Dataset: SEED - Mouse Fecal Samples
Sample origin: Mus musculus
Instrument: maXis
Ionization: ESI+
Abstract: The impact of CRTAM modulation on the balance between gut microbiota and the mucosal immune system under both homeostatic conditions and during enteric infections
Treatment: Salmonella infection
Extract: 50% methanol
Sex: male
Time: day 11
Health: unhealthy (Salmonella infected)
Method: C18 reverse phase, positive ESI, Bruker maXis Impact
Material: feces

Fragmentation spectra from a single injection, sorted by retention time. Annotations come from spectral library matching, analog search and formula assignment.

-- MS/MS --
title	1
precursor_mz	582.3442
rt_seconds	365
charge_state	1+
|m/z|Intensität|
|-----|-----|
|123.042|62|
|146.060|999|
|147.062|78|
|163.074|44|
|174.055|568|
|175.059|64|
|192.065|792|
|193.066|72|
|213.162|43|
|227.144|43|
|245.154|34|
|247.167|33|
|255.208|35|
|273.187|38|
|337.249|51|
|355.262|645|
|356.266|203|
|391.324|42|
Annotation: Likely formula C34H47NO7 ([M+H]+, ion C34H48NO7+). Likely class: Steroids and steroid derivatives. Estimated probability 0.93.
Chance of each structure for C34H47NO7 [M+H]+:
- CC(CCC(=O)O)C1CCC2C3C(O)CC4CC(OC(=O)CC5C(=O)Nc6ccccc65)CCC4(C)C3CC(O)C12C (in silico) 17%
- something else 83%
Peaks:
- 355.262 C24H35O2+
- 337.249 C24H33O+
- 213.162 C16H21+
- 192.065 C10H10NO3+
- 174.055 C10H8NO2+
- 163.074 C10H11O2+
- 146.060 C9H8NO+

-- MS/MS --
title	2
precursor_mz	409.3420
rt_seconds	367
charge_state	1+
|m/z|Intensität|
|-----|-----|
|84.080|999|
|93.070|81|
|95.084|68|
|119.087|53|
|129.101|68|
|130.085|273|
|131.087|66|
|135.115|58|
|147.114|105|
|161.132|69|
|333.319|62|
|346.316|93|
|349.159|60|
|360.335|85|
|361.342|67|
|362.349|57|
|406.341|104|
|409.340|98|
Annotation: Level 3: C24H44N2O3 | [M+H]+ | FA 18:2 amide of lysine or isomer. Compound class: N-acyl amide.
Peaks:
- 409.340 C24H45N2O3+ precursor
- 135.115 C10H15+
- 130.085 C6H12NO2+
- 129.101 C6H13N2O+
- 95.084 C7H11+
- 84.080 C5H10N+

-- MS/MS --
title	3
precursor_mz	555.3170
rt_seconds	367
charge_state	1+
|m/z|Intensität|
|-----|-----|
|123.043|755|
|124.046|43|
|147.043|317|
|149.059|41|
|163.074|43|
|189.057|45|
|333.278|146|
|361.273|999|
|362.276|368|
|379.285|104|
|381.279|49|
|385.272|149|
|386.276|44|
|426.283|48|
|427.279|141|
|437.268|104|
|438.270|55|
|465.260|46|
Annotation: Likely formula C29H46O10 ([M+H]+, ion C29H47O10+). Estimated probability 0.94.
Peaks:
- 465.260 C29H37O5+ (loss of H10O5)
- 437.268 C28H37O4+ (loss of CH10O6)
- 427.279 C27H39O4+ (loss of C2H8O6)
- 385.272 C25H37O3+ (loss of C4H10O7)
- 381.279 C26H37O2+ (loss of C3H10O8)
- 361.273 C23H37O3+ (loss of C6H10O7)
- 333.278 C22H37O2+
- 163.074 C10H11O2+
- 149.059 C9H9O2+
- 147.043 C9H7O2+
- 123.043 C7H7O2+
